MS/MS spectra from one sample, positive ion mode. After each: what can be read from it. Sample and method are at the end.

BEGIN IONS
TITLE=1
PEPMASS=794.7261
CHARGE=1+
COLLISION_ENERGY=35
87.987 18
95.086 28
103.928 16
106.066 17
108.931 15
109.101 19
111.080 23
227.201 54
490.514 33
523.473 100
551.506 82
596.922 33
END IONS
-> Ion C49H96NO6+, likely [M+NH4]+ of C49H92O6; structure open. (p = 1.00). Retention time: 795 s.

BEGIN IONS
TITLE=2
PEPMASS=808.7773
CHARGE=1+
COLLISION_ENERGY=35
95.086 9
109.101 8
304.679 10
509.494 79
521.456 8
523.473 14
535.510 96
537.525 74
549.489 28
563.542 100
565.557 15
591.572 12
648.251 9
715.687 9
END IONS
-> Ion C51H102NO5+, likely [M+NH4]+ of C51H98O5; structure open. (p = 0.96). Retention time: 795 s.

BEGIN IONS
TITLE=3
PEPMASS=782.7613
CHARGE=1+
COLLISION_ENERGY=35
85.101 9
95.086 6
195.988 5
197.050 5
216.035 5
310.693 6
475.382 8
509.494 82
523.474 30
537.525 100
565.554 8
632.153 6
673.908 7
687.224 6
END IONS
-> Ion C49H100NO5+, likely [M+NH4]+ of C49H96O5; structure open. Class: Glycerolipids. (p = 0.95). Retention time: 790 s.

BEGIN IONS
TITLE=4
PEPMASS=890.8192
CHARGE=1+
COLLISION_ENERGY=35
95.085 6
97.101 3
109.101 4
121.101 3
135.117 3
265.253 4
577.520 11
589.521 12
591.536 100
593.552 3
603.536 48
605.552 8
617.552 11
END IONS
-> Level 3: TG 53:2 | C56H104O6 | [M+NH4]+. Retention time: 790 s.

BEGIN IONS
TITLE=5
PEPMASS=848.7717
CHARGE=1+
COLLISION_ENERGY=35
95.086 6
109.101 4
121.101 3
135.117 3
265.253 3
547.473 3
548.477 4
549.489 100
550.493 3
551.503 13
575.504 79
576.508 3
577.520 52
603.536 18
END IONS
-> Lipid: TG 50:2 (C53H98O6, [M+NH4]+). Only the total of carbons and double bonds is known. Retention time: 788 s.

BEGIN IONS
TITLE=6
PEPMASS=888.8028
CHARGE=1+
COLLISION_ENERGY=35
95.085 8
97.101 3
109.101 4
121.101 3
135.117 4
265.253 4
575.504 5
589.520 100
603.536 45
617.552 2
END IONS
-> Lipid: TG 53:3 (C56H102O6, [M+NH4]+). Retention time: 787 s.

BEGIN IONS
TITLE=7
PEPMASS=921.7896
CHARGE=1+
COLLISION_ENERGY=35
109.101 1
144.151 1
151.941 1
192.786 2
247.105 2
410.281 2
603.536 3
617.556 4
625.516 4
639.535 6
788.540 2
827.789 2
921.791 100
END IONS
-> Best ion formula, uncertain: C58H106NaO6+. Retention time: 796 s.

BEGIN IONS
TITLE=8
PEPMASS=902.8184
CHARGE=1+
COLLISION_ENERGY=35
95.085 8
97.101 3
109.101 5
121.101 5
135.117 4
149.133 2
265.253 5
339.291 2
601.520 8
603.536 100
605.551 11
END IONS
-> Level 3: TG 54:3 | C57H104O6 | [M+NH4]+. Retention time: 793 s.

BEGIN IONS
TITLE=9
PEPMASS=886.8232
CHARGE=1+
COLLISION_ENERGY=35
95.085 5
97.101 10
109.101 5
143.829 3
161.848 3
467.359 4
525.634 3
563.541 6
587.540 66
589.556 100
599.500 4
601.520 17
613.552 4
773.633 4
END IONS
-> Best ion formula, uncertain: C57H108NO5+. Retention time: 795 s.

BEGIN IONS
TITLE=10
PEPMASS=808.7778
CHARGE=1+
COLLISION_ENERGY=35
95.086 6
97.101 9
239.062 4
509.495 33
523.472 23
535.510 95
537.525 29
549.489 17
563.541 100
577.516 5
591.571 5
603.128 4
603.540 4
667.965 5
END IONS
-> Ion C51H102NO5+, likely [M+NH4]+ of C51H98O5; structure open. (p = 0.96). Retention time: 787 s.

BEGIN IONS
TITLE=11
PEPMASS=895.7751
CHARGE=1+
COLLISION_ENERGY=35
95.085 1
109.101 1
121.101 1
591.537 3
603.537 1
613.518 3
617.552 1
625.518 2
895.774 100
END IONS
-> Ion C56H104NaO6+, likely [M+Na]+ of C56H104O6; structure open. Class: Glycerolipids. (p = 0.99). Retention time: 789 s.

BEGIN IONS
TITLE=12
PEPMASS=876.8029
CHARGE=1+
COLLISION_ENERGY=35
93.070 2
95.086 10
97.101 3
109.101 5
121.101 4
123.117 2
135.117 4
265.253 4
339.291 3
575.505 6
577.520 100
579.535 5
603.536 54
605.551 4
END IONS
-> [M+NH4]+ of TG 52:2, C55H102O6 (rule-based lipid annotation). Sum composition; the individual chains are not resolved. Retention time: 788 s.

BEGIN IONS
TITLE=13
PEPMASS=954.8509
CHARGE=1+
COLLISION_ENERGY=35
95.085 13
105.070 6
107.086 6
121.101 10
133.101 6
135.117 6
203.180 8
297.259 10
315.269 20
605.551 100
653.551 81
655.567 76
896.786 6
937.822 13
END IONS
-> [M+NH4]+ of TG 58:5, C61H108O6 (rule-based lipid annotation). Only the total of carbons and double bonds is known. Retention time: 791 s.

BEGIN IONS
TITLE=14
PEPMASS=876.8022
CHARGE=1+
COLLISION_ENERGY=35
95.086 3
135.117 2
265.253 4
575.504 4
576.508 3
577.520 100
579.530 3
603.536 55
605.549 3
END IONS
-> Lipid: TG 52:2 (C55H102O6, [M+NH4]+). Retention time: 795 s.

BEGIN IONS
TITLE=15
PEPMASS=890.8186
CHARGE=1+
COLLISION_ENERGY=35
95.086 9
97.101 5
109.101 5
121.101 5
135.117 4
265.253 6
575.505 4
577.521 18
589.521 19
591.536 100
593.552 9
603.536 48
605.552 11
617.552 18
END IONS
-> [M+NH4]+ of TG 53:2, C56H104O6 (rule-based lipid annotation). Retention time: 793 s.

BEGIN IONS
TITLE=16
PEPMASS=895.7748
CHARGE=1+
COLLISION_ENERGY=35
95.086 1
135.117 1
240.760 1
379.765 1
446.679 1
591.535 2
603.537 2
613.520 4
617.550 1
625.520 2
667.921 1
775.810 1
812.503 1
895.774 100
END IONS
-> Ion C56H104NaO6+, likely [M+Na]+ of C56H104O6; structure open. Class: Glycerolipids. (p = 0.93). Retention time: 793 s.

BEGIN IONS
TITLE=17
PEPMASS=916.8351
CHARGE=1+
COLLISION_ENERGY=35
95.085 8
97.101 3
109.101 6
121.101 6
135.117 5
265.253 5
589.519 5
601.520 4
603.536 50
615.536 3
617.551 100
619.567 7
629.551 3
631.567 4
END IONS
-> triacylglycerol; TG 55:3; C58H106O6; [M+NH4]+. Only the total of carbons and double bonds is known. Retention time: 789 s.

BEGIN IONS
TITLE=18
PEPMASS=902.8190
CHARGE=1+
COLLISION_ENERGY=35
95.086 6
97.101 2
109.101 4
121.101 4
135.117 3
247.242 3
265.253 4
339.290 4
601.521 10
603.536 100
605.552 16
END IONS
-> Lipid: TG 54:3 (C57H104O6, [M+NH4]+). Retention time: 788 s.

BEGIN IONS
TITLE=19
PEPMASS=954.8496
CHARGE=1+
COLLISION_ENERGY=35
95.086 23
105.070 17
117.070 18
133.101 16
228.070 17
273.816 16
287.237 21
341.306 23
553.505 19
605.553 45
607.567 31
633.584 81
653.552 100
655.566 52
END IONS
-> Ion formula C61H112NO6+; adduct and structure open. Class: Glycerolipids. (p = 1.00). Retention time: 794 s.

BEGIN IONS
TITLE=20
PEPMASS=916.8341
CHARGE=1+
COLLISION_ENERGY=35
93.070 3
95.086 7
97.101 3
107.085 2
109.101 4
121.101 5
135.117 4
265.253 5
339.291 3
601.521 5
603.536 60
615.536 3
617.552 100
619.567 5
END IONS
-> Lipid: TG 55:3 (C58H106O6, [M+NH4]+). Retention time: 796 s.

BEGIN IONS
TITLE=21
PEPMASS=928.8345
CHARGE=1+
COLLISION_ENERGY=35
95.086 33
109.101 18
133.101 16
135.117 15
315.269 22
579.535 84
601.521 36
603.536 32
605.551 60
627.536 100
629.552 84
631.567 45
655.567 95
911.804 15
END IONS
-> Lipid: TG 56:4 (C59H106O6, [M+NH4]+). Retention time: 790 s.

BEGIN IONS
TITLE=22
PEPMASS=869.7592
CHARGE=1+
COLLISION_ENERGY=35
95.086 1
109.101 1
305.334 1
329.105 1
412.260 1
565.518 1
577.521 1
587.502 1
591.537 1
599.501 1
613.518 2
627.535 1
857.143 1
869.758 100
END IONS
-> Ion C54H102NaO6+, likely [M+Na]+ of C54H102O6; structure open. (p = 0.92). Retention time: 791 s.

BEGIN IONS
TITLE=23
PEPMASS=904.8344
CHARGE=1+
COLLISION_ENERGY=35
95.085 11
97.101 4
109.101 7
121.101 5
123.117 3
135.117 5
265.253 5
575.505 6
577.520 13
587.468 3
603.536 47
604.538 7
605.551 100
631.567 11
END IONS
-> Lipid: TG 54:2 (C57H106O6, [M+NH4]+). Retention time: 796 s.

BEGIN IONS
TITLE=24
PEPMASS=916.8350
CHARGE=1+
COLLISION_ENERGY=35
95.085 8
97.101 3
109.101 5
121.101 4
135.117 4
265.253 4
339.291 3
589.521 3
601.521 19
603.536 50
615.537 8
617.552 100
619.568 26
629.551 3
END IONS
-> Lipid: TG 55:3 (C58H106O6, [M+NH4]+). Retention time: 792 s.

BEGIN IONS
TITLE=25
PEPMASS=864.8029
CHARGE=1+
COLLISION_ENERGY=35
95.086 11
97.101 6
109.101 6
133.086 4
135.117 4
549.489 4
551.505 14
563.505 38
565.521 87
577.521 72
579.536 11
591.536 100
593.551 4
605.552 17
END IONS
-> Lipid: TG 51:1 (C54H102O6, [M+NH4]+). Retention time: 795 s.

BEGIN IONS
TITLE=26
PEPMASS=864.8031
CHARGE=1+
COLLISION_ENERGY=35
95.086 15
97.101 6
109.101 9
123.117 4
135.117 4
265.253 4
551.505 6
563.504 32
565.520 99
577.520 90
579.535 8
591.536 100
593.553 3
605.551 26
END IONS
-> [M+NH4]+ of TG 51:1, C54H102O6 (rule-based lipid annotation). Retention time: 791 s.

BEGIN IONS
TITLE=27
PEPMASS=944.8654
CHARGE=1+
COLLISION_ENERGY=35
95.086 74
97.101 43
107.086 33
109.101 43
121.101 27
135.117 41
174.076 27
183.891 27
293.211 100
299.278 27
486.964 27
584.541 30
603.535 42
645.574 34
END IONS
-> Ion formula C60H114NO6+; adduct and structure open. Class: Glycerolipids. (p = 0.90). Retention time: 790 s.

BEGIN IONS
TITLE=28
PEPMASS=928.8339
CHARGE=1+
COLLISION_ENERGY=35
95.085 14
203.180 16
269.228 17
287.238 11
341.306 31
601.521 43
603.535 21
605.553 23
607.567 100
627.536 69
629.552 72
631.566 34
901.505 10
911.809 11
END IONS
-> Ion C59H110NO6+, likely [M+NH4]+ of C59H106O6; structure open. Class: Glycerolipids. (p = 0.96). Retention time: 796 s.

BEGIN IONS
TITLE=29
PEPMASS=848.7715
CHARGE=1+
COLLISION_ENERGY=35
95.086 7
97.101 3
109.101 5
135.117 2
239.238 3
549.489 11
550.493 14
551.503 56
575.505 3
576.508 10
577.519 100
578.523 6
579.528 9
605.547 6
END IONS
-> triacylglycerol; TG 50:2; C53H98O6; [M+NH4]+. Retention time: 792 s.

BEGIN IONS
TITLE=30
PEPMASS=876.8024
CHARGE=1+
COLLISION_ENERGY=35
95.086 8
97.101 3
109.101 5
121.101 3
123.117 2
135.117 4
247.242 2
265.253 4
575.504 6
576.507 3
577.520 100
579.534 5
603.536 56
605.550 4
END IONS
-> Level 3: TG 52:2 | C55H102O6 | [M+NH4]+. Retention time: 791 s.

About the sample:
Source: Homo sapiens
Acquired on: Obitrap ID-X Tribrid
Decomposition stage: Fresh
Material: tibial bone
Time: 2-10 days (fresh, pre-placement)
Clinical group: deceased body donor
Method: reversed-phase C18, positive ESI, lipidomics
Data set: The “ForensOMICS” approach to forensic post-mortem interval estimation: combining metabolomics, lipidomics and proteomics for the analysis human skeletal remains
